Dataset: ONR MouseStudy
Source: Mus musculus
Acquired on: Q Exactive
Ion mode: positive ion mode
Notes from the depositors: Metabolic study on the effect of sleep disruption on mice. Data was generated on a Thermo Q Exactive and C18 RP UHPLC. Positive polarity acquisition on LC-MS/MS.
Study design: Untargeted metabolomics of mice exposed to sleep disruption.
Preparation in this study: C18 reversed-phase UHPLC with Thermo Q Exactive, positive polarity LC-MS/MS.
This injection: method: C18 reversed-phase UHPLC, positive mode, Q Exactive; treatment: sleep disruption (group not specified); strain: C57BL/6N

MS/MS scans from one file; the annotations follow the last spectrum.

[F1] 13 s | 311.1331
strong (>30%): 179.0703 [C10H11O3+ (C2H12O6 lost)] 197.0806 [C10H13O4+ (C2H10O5 lost)] 95.0491 [C6H7O+] 133.0646 [C9H9O+ (C3H14O8 lost)] 129.0547 [C6H9O3+ (C6H14O6 lost)] 239.0916 [C12H15O5+ (H8O4 lost)] 111.0442 [C6H7O2+]
medium (5-30%): 161.0596 [C10H9O2+ (C2H14O7 lost)] 137.0594 [C8H9O2+ (C4H14O7 lost)] 69.0338 [C4H5O+] 81.0338 [C5H5O+] 155.0701 [C8H11O3+ (C4H12O6 lost)] 257.1015 [C12H17O6+ (3 H2O lost)] 119.0493 [C8H7O+ (C4H16O8 lost)] 123.0438 [C7H7O2+ (C5H16O7 lost)] 221.0810 [C12H13O4+ (H10O5 lost)] 149.0596 [C9H9O2+ (C3H14O7 lost)] 107.0492 [C7H7O+] 83.0494 [C5H7O+] 153.0546 [C8H9O3+ (C4H14O6 lost)] 121.0648 [C8H9O+ (C4H14O8 lost)] 175.0755 [C11H11O2+ (CH12O7 lost)]
[F2] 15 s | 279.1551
strong (>30%): 84.0809 [C5H10N+ (C6H13NO6 lost)] 221.0187 104.1070 [C5H14NO+ (C6H9NO5 lost)] 128.0706 [C6H10NO2+ (C5H13NO4 lost)] 130.0863 [C6H12NO2+ (C5H11NO4 lost)] 225.1235 [C11H17N2O3+ (3 H2O lost)] 164.9205 226.0147 81.0337 [C5H5O+ (C6H18N2O5 lost)]
medium (5-30%): 279.1550 [C11H23N2O6+ precursor] 86.0966 [C5H12N+ (C6H11NO6 lost)] 262.0923 250.9153 244.0253 243.1336 [C11H19N2O4+ (2 H2O lost)] 180.0655 [C9H10NO3+ (C2H13NO3 lost)] 96.0445 [C5H6NO+ (C6H17NO5 lost)] 164.1070 [C10H14NO+ (CH9NO5 lost)] 164.9309 147.1129 [C6H15N2O2+ (C5H8O4 lost)] 98.0601 [C5H8NO+ (C6H15NO5 lost)] 210.8935
[F3] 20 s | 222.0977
strong (>30%): 138.0550 [C7H8NO2+ (CH8O4 lost)] 126.0549 [C6H8NO2+ (C2H8O4 lost)] 144.0656 [C6H10NO3+ (C2H6O3 lost)] 186.0761 [C8H12NO4+ (2 H2O lost)]
medium (5-30%): 204.0867 [C8H14NO5+ (H2O lost)] 84.0445 [C4H6NO+ (C4H10O5 lost)] 168.0656 [C8H10NO3+ (3 H2O lost)] 98.0601 [C5H8NO+ (C3H8O5 lost)] 158.0812 [C7H12NO3+ (CH2O2 + H2O lost)] 60.0449 [C2H6NO+ (C6H10O5 lost)] 139.0585 96.0444 [C5H6NO+ (C3H10O5 lost)] 74.0603 [C3H8NO+ (C5H8O5 lost)] 70.0654 [C4H8N+ (C4H8O6 lost)] 97.0284 [C5H5O2+ (C3H11NO4 lost)] 199.0200
weak (<5%): 140.0705 [C7H10NO2+ (CH6O4 lost)] 127.0583 189.0356 84.0809 [C5H10N+ (C3H6O6 lost)] 127.0389 187.0794
[F4] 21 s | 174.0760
strong (>30%): 128.0706 [C6H10NO2+ (CH2O2 lost)] 72.0811 [C4H10N+ (C3H2O4 lost)]
medium (5-30%): 128.1069 174.0760 [C7H12NO4+ precursor] 70.0654 [C4H8N+ (C3H4O4 lost)] 114.0550 [C5H8NO2+ (C2H4O2 lost)] 116.0706 [C5H10NO2+ (C2H2O2 lost)] 82.0653 [C5H8N+ (C2H4O4 lost)] 112.0757 [C6H10NO+ (CH2O3 lost)] 86.0965 [C5H12N+ (C2O4 lost)] 156.0655 [C7H10NO3+ (H2O lost)] 60.0561 129.0739 84.0445 [C4H6NO+ (C3H6O3 lost)] 129.1021 158.1176 84.0809 [C5H10N+ (C2H2O4 lost)]
weak (<5%): 118.0862 110.0964 156.1020 55.0547 102.0549
[F5] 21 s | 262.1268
strong (>30%): 84.0809 [C5H10N+ (C6H10O6 lost)] 262.1278 [C11H20NO6+ precursor] 72.0811 [C4H10N+ (C7H10O6 lost)] 130.0863 [C6H12NO2+ (C5H8O4 lost)] 86.0965 [C5H12N+ (C6H8O6 lost)] 246.0869 216.1230 [C10H18NO4+ (CH2O2 lost)]
medium (5-30%): 244.1173 [C11H18NO5+ (H2O lost)] 129.1022 85.0842 70.0654 [C4H8N+ (C7H12O6 lost)] 130.0499 [C5H8NO3+ (C6H12O3 lost)] 84.0445 [C4H6NO+ (C7H14O5 lost)] 85.0285 [C4H5O2+ (C7H15NO4 lost)] 118.0862 [C5H12NO2+ (C6H8O4 lost)] 198.1121 [C10H16NO3+ (CH2O2 + H2O lost)] 203.0548 [C8H11O6+ (C3H9N lost)] 128.0706 [C6H10NO2+ (C5H10O4 lost)] 88.0394 [C3H6NO2+ (C8H14O4 lost)] 97.0285 [C5H5O2+ (C6H15NO4 lost)] 102.0550 [C4H8NO2+ (C7H12O4 lost)] 116.0706 [C5H10NO2+ (C6H10O4 lost)]
[F6] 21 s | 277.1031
strong (>30%): 138.0549 [C7H8NO2+ (C3H9NO5 lost)]
medium (5-30%): 126.0549 [C6H8NO2+ (C4H9NO5 lost)] 144.0655 [C6H10NO3+ (C4H7NO4 lost)] 84.0809 [C5H10N+ (C5H7NO7 lost)] 84.0445 [C4H6NO+ (C6H11NO6 lost)] 168.0656 [C8H10NO3+ (C2H7NO4 lost)] 129.1022 [C6H13N2O+ (C4H4O6 lost)] 139.0586 72.0810 [C4H10N+] 98.0600 [C5H8NO+ (C5H9NO6 lost)] 186.0760 [C8H12NO4+ (C2H5NO3 lost)] 86.0965 [C5H12N+ (C5H5NO7 lost)] 96.0444 [C5H6NO+ (C5H11NO6 lost)] 130.0498 [C5H8NO3+ (C5H9NO4 lost)] 148.0604 [C5H10NO4+ (C5H7NO3 lost)] 130.0862 [C6H12NO2+ (C4H5NO5 lost)] 230.1384 102.0550 [C4H8NO2+ (C6H9NO5 lost)] 142.0976
weak (<5%): 70.0654 [C4H8N+] 258.1322 97.0284 [C5H5O2+ (C5H12N2O5 lost)]
[F7] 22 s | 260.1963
strong (>30%): 84.0809 [C5H10N+ (C7H16N2O3 lost)] 86.0965 [C5H12N+ (C7H14N2O3 lost)]
medium (5-30%): 129.1022 [C6H13N2O+ (C6H13NO2 lost)] 260.1964 [C12H26N3O3+ precursor] 147.1127 [C6H15N2O2+ (C6H11NO lost)] 147.0764 [C5H11N2O3+ (C7H15N lost)] 243.1701 [C12H23N2O3+ (NH3 lost)] 130.0862 [C6H12NO2+ (C6H14N2O lost)] 130.0498 [C5H8NO3+ (C7H18N2 lost)] 148.0604 85.0842
weak (<5%): 72.0811 [C4H10N+ (C8H16N2O3 lost)] 101.1073 [C5H13N2+ (C7H13NO3 lost)] 128.0276 215.1391 84.0445 70.0654 143.1178 116.0705 69.0702 243.1336 114.0661
[F8] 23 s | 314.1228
strong (>30%): 296.1122 [C14H18NO6+ (H2O lost)] 250.1072 [C13H16NO4+ (CH2O2 + H2O lost)] 278.1020 [C14H16NO5+ (2 H2O lost)] 165.0547 [C9H9O3+ (C5H11NO4 lost)] 136.0757 [C8H10NO+ (C6H10O6 lost)]
medium (5-30%): 123.0440 [C7H7O2+ (C7H13NO5 lost)] 297.1151 148.0756 [C9H10NO+ (C5H10O6 lost)] 114.0550 [C5H8NO2+] 131.0577 251.1109 147.0440 [C9H7O2+ (C5H13NO5 lost)] 268.1179 [C13H18NO5+ (CH2O2 lost)] 154.0500 [C7H8NO3+ (C7H12O4 lost)] 107.0491 [C7H7O+] 182.0809 [C9H12NO3+ (C5H8O4 lost)] 119.0492 [C8H7O+ (C6H13NO6 lost)] 279.1053 132.0658 [C5H10NO3+ (C9H10O4 lost)] 84.0809 [C5H10N+] 280.0810 [C13H14NO6+ (CH6O lost)] 238.0709 [C11H12NO5+ (C3H8O2 lost)]
[F9] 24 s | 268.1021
strong (>30%): 152.0568 [C5H6N5O+ (C5H8O3 lost)] 137.0458 [C5H5N4O+ (C5H9NO3 lost)] 136.0618 [C5H6N5+ (C5H8O4 lost)]
medium (5-30%): 153.0409 [C5H5N4O2+ (C5H9NO2 lost)] 150.0551 [C8H8NO2+ (C2H6N4O2 lost)] 84.0809 [C5H10N+ (C5H4N4O4 lost)] 110.0713 [C5H8N3+ (C5H6N2O4 lost)] 197.0557 [C8H9N2O4+ (C2H5N3 lost)] 117.0546 [C5H9O3+ (C5H5N5O lost)] 86.0966
weak (<5%): 130.0863 [C6H12NO2+ (C4H2N4O2 lost)] 182.0814 153.0607 140.0708 60.0449 99.0441 70.0655 165.0546 132.1019 87.0442 96.0444 81.0336
[F10] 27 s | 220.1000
strong (>30%): 174.1117 [C8H16NO3+ (CH2S lost)] 174.0940 [C8H16NOS+ (CH2O2 lost)] 126.0914 [C7H12NO+ (C2H6O2S lost)] 84.0809 [C5H10N+ (C4H8O3S lost)] 74.0603 [C3H8NO+ (C6H10O2S lost)] 72.0811 [C4H10N+ (C5H8O3S lost)] 133.0318 [C5H9O2S+ (C4H9NO lost)] 85.0649 [C5H9O+ (C4H9NO2S lost)] 220.0976 [C9H18NO3S+ precursor]
medium (5-30%): 203.0818 90.0551 [C3H8NO2+ (C6H10OS lost)] 175.0859 86.0966 [C5H12N+ (C4H6O3S lost)] 102.0913 [C5H12NO+ (C4H6O2S lost)] 70.0654 [C4H8N+ (C5H10O3S lost)] 176.0377 [C6H10NO3S+ (C3H8 lost)] 88.0394 [C3H6NO2+ (C6H12OS lost)] 184.0970 [C9H14NO3+ (H4S lost)] 201.1325 118.0862 [C5H12NO2+ (C4H6OS lost)] 158.0600 73.0844
[F11] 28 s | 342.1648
strong (>30%): 70.0654 [C4H8N+] 84.0809 [C5H10N+] 306.0965 116.0706 [C5H10NO2+] 72.0811 [C4H10N+] 278.1017 [C14H16NO5+ (CH8N2O lost)] 342.1622 [C15H24N3O6+ precursor] 324.1080 129.1022 [C6H13N2O+] 244.0967 [C14H14NO3+ (CH10N2O3 lost)] 120.0807 [C8H10N+]
medium (5-30%): 198.0917 [C13H12NO+ (C2H12N2O5 lost)] 227.1026 [C10H15N2O4+ (C5H9NO2 lost)] 86.0965 [C5H12N+] 166.0611 [C7H8N3O2+ (C8H16O4 lost)] 130.0862 [C6H12NO2+] 199.1082 [C9H15N2O3+ (C6H9NO3 lost)] 296.1126 [C14H18NO6+ (CH6N2 lost)] 91.0543 [C7H7+] 84.0445 [C4H6NO+] 130.0653 [C9H8N+] 166.0853 [C9H12NO2+ (C6H12N2O4 lost)]
[F12] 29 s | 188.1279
strong (>30%): 142.1227 [C8H16NO+ (CH2O2 lost)] 86.0965 [C5H12N+ (C4H6O3 lost)] 142.0863 [C7H12NO2+ (C2H6O lost)]
medium (5-30%): 72.0811 [C4H10N+ (C5H8O3 lost)] 98.0601 [C5H8NO+ (C4H10O2 lost)] 86.0602 [C4H8NO+ (C5H10O2 lost)] 84.0809 [C5H10N+ (C4H8O3 lost)] 143.1266 70.0655 [C4H8N+ (C5H10O3 lost)] 115.0866 170.0811 130.0863 [C6H12NO2+ (C3H6O lost)] 118.0863 [C5H12NO2+ (C4H6O lost)] 84.0446 [C4H6NO+ (C5H12O2 lost)] 188.1285 [C9H18NO3+ precursor] 129.1020 100.0756 [C5H10NO+ (C4H8O2 lost)]
weak (<5%): 147.1128 111.0440 [C6H7O2+ (C3H11NO lost)] 124.0758 [C7H10NO+ (C2H8O2 lost)] 69.0703 [C5H9+ (C4H9NO3 lost)] 128.0705
[F13] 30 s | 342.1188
strong (>30%): 120.0808 [C8H10N+] 166.0864 [C9H12NO2+ (C6H8O6 lost)] 70.0655 [C4H8N+] 306.0966 [C15H16NO6+ (2 H2O lost)] 84.0809 [C5H10N+] 116.0707 [C5H10NO2+]
medium (5-30%): 324.1078 [C15H18NO7+ (H2O lost)] 72.0811 [C4H10N+] 278.1015 [C14H16NO5+ (CH2O2 + H2O lost)] 129.1023 244.0968 [C14H14NO3+ (CH6O5 lost)] 342.1181 [C15H20NO8+ precursor] 198.0916 [C13H12NO+ (C2H8O7 lost)] 91.0543 [C7H7+] 130.0651 [C9H8N+] 86.0966 [C5H12N+] 296.1124 [C14H18NO6+ (CH2O2 lost)] 110.0713 307.0985 130.0863 [C6H12NO2+] 84.0445 [C4H6NO+] 227.1031
[F14] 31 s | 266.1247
strong (>30%): 150.0775 [C6H8N5+ (C5H8O3 lost)]
medium (5-30%): 120.0444 [C7H6NO+ (C4H10N4O2 lost)] 122.0713 [C6H8N3+ (C5H8N2O3 lost)] 117.0546 [C5H9O3+ (C6H7N5 lost)] 266.1246 [C11H16N5O3+ precursor] 151.0818 86.0965 [C5H12N+ (C6H4N4O3 lost)] 120.0808 [C8H10N+ (C3H6N4O3 lost)]
weak (<5%): 84.0810 [C5H10N+ (C6H6N4O3 lost)] 99.0440 70.0655 144.0479 247.1372 129.1021 72.0810 73.0287 114.0664 176.0155 124.0869 201.1320 136.0755 71.0495
[F15] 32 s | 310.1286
strong (>30%): 165.0547 [C9H9O3+ (C6H11NO3 lost)] 136.0757 [C8H10NO+ (C7H10O5 lost)] 70.0655 [C4H8N+] 182.0812 [C9H12NO3+ (C6H8O3 lost)] 213.1234 120.0808 [C8H10N+ (C7H10O6 lost)] 310.1290 [C15H20NO6+ precursor] 84.0809 [C5H10N+] 84.0445 [C4H6NO+] 292.1171 [C15H18NO5+ (H2O lost)]
medium (5-30%): 116.0707 [C5H10NO2+ (C10H10O4 lost)] 264.1228 [C14H18NO4+ (CH2O2 lost)] 132.0808 [C9H10N+ (C6H10O6 lost)] 126.0551 [C6H8NO2+ (C9H12O4 lost)] 166.0862 [C9H12NO2+ (C6H8O4 lost)] 98.0601 [C5H8NO+] 123.0441 [C7H7O2+ (C8H13NO4 lost)] 86.0965 [C5H12N+] 195.1130 178.0863 [C10H12NO2+ (C5H8O4 lost)] 202.0864 [C12H12NO2+ (C3H8O4 lost)] 130.0501 [C5H8NO3+ (C10H12O3 lost)]
[F16] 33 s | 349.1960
strong (>30%): 295.1647 [C15H23N2O4+ (3 H2O lost)] 150.0914 [C9H12NO+ (C6H17NO6 lost)] 186.1125 [C9H16NO3+ (C6H13NO4 lost)] 86.0965 [C5H12N+] 72.0811 [C4H10N+]
medium (5-30%): 173.1284 [C8H17N2O2+ (C7H12O5 lost)] 296.1682 84.0809 [C5H10N+] 70.0654 [C4H8N+] 303.1441 [C14H23O7+ (CH6N2 lost)] 331.1860 [C15H27N2O6+ (H2O lost)] 152.1069 [C9H14NO+ (C6H15NO6 lost)] 168.1021 [C9H14NO2+ (C6H15NO5 lost)] 313.1752 [C15H25N2O5+ (2 H2O lost)] 249.1597 [C14H21N2O2+ (CH8O5 lost)] 201.1232 [C9H17N2O3+ (C6H12O4 lost)] 116.0706 [C5H10NO2+] 130.0861 [C6H12NO2+] 196.0968 179.0815 [C9H11N2O2+ (C6H18O5 lost)] 187.1163 84.0445 [C4H6NO+]
[F17] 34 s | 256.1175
strong (>30%): 256.1171 [C12H18NO5+ precursor] 210.1124 [C11H16NO3+ (CH2O2 lost)]
medium (5-30%): 84.0809 [C5H10N+ (C7H8O5 lost)] 192.1017 [C11H14NO2+ (CH2O2 + H2O lost)] 70.0655 [C4H8N+ (C8H10O5 lost)] 126.0547 [C6H8NO2+ (C6H10O3 lost)] 195.1490 239.1388 211.0602 [C10H11O5+ (C2H7N lost)] 221.1283 240.0504 86.0965 [C5H12N+ (C7H6O5 lost)] 72.0811 [C4H10N+ (C8H8O5 lost)] 127.0390 [C6H7O3+ (C6H11NO2 lost)] 239.1040 110.0714 211.1142
weak (<5%): 120.0807 [C8H10N+ (C4H8O5 lost)] 165.1022 222.0407 130.0499 [C5H8NO3+ (C7H10O2 lost)] 185.0917
[F18] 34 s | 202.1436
strong (>30%): 156.1385 [C9H18NO+ (CH2O2 lost)] 86.0966 [C5H12N+ (C5H8O3 lost)] 132.1019 [C6H14NO2+ (C4H6O lost)]
medium (5-30%): 202.1437 [C10H20NO3+ precursor] 157.1337 72.0811 [C4H10N+ (C6H10O3 lost)] 88.0394 [C3H6NO2+ (C7H14O lost)] 100.0757 [C5H10NO+ (C5H10O2 lost)] 70.0655 [C4H8N+ (C6H12O3 lost)] 157.1432
weak (<5%): 138.1278 84.0809 144.1020 87.0680 184.0971 142.0862 69.0702 139.0754 82.0654 114.0915 93.0699 124.0759
[F19] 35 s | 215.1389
strong (>30%): 116.0707 [C5H10NO2+ (C5H9NO lost)] 72.0811 [C4H10N+ (C6H9NO3 lost)]
medium (5-30%): 169.0494 70.0655 [C4H8N+ (C6H11NO3 lost)] 169.0614 86.0966 [C5H12N+ (C5H7NO3 lost)] 215.1397 [C10H19N2O3+ precursor] 84.0810 [C5H10N+ (C5H9NO3 lost)] 198.0759 170.0809 [C8H12NO3+ (C2H7N lost)] 144.1020 [C7H14NO2+ (C3H5NO lost)] 152.0704 [C8H10NO2+ (C2H9NO lost)] 125.0709 [C6H9N2O+ (C4H10O2 lost)] 86.0602 [C4H8NO+ (C6H11NO2 lost)] 117.0740 180.0657 128.0707 [C6H10NO2+ (C4H9NO lost)]
weak (<5%): 168.0658 139.0390 124.0758 [C7H10NO+ (C3H9NO2 lost)] 102.0550 [C4H8NO2+ (C6H11NO lost)] 129.1022 [C6H13N2O+ (C4H6O2 lost)]
[F20] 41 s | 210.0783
strong (>30%): 126.0220 [C2H8NO3S+ (C5H8O lost)]
medium (5-30%): 57.0704 [C4H9+ (C3H7NO4S lost)] 85.0649 [C5H9O+ (C2H7NO3S lost)] 163.0586 84.0809 [C5H10N+ (C2H6O4S lost)] 148.1118 164.0705 133.0759 120.0810 193.0970
weak (<5%): 108.0114 [C2H6NO2S+ (C5H10O2 lost)] 192.0656 72.0811 [C4H10N+ (C3H6O4S lost)] 70.0655 [C4H8N+ (C3H8O4S lost)] 124.0759 [C7H10NO+ (H6O3S lost)] 161.0711 192.1014 86.0966 163.0867 162.0547 110.0602 191.1183

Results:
F1 (311.1331): C12H23O9+; most likely C12H22O9 as [M+H]+. No structure assigned.
F2 (279.1551): C11H23N2O6+; most likely C11H22N2O6 as [M+H]+. No structure assigned. Class: Carboxylic acids and derivatives.
Possible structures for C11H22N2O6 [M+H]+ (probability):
NC(CCCCNCC(=O)C(O)C(O)CO)C(=O)O 0.40
NC(CCCCNCC1(O)OCC(O)C1O)C(=O)O 0.23
not listed 0.37
F3 (222.0977): C8H16NO6+; most likely C8H15NO6 as [M+H]+. No structure assigned. Class: Organooxygen compounds.
Possible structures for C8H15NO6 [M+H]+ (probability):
N-Acetyl-D-Mannosamine, CC(=O)NC(C=O)C(O)C(O)C(O)CO 0.11
N-acetylglucosamine, CC(=O)NC1C(O)OC(CO)C(O)C1O 0.10
CN(C=O)C1C(O)OC(CO)C(O)C1O 0.04
not listed 0.75
F4 (174.0760): Ion formula C7H12NO4+; adduct and structure open. Class: Carboxylic acids and derivatives.
F5 (262.1268): Ion formula C11H20NO6+; adduct and structure open. Class: Carboxylic acids and derivatives.
Possible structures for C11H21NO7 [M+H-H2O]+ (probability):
CC(C)C(N)C(=O)OCC(=O)C(O)C(O)C(O)CO 0.16
CC(C)C(NCC(=O)C(O)C(O)C(O)CO)C(=O)O 0.06
CC(C)C(N)C(=O)OCC1(O)OC(CO)C(O)C1O 0.03
not listed 0.75
F6 (277.1031): C10H17N2O7+; most likely C10H16N2O7 as [M+H]+. No structure assigned.
Possible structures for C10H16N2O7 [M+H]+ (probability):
.gamma.-Glutamyl-L-glutamic Acid, NC(CCC(=O)NC(CCC(=O)O)C(=O)O)C(=O)O 0.10
Glu-glu, NC(CCC(=O)O)C(=O)NC(CCC(=O)O)C(=O)O 0.03
not listed 0.87
F7 (260.1963): C12H26N3O3+; most likely C12H25N3O3 as [M+H]+. No structure assigned. Class: Carboxylic acids and derivatives.
Possible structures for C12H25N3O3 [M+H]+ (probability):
isoleucyl-lysine, CCC(C)C(N)C(=O)NC(CCCCN)C(=O)O 0.17
leucyllysine, CC(C)CC(N)C(=O)NC(CCCCN)C(=O)O 0.10
H-Lys-Leu-OH, CC(C)CC(NC(=O)C(N)CCCCN)C(=O)O 0.04
Lysyl-Isoleucine, CCC(C)C(NC(=O)C(N)CCCCN)C(=O)O 0.04
not listed 0.65
F8 (314.1228): C14H20NO7+; most likely C14H19NO7 as [M+H]+. No structure assigned. Class: Carboxylic acids and derivatives.
Possible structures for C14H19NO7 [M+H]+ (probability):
O=C(O)C(Cc1ccc(O)cc1)NCC1(O)OCC(O)C1O (in silico) 0.13
O=C(O)C(Cc1ccc(O)cc1)NCC(=O)C(O)C(O)CO (in silico) 0.06
not listed 0.81
F9 (268.1021): C10H14N5O4+; most likely C10H13N5O4 as [M+H]+. No structure assigned. Class: Purine nucleosides.
Possible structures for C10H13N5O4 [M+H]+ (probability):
2'-Deoxyguanosine, N=c1nc(O)c2ncn(C3CC(O)C(CO)O3)c2[nH]1 0.14
not listed 0.86
F10 (220.1000): C9H18NO3S+; most likely C9H17NO3S as [M+H]+. No structure assigned. Class: Carboxylic acids and derivatives.
F11 (342.1648): C15H24N3O6+; most likely C15H23N3O6 as [M+H]+. No structure assigned.
Possible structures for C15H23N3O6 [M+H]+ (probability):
Glu-Pro-Pro, NC(CCC(=O)O)C(=O)N1CCCC1C(=O)N1CCCC1C(=O)O 0.10
not listed 0.90
F12 (188.1279): C9H18NO3+; most likely C9H17NO3 as [M+H]+. No structure assigned. Class: Carboxylic acids and derivatives.
Possible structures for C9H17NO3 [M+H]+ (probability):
4-methyl-2-(propanoylamino)pentanoic acid, CCC(=O)NC(CC(C)C)C(=O)O 0.05
4-methyl-2-(2-oxopropylamino)pentanoic acid, CC(=O)CNC(CC(C)C)C(=O)O 0.05
3-methyl-2-(propanoylamino)pentanoic acid, CCC(=O)NC(C(=O)O)C(C)CC (in silico) 0.04
not listed 0.86
F13 (342.1188): C15H20NO8+; most likely C15H19NO8 as [M+H]+. No structure assigned.
Possible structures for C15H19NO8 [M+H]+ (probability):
O=C(O)C(Cc1ccccc1)NC(=O)C1OC(O)C(O)C(O)C1O (in silico) 0.15
O=CC(O)C(O)C(O)C(O)C(=O)NC(Cc1ccccc1)C(=O)O (in silico) 0.03
not listed 0.82
F14 (266.1247): C11H16N5O3+; most likely C11H15N5O3 as [M+H]+. No structure assigned. Class: Purine nucleosides.
F15 (310.1286): Ion formula C15H20NO6+; adduct and structure open. Class: Carboxylic acids and derivatives.
F16 (349.1960): C15H29N2O7+; most likely C15H28N2O7 as [M+H]+. No structure assigned. Class: Carboxylic acids and derivatives.
F17 (256.1175): Ion formula C12H18NO5+; adduct and structure open.
F18 (202.1436): C10H20NO3+; most likely C10H19NO3 as [M+H]+. No structure assigned. Class: Carboxylic acids and derivatives.
F19 (215.1389): Ion formula C10H19N2O3+; adduct and structure open. Class: Carboxylic acids and derivatives.
F20 (210.0783): C7H16NO4S+; most likely C7H15NO4S as [M+H]+. No structure assigned. Class: Fatty Acyls.
Possible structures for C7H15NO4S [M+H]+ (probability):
Tau-C5:0, CCCCC(=O)NCCS(=O)(=O)O (in silico) 0.08
CC(C)CC(=O)NCCS(=O)(=O)O (in silico) 0.05
not listed 0.87
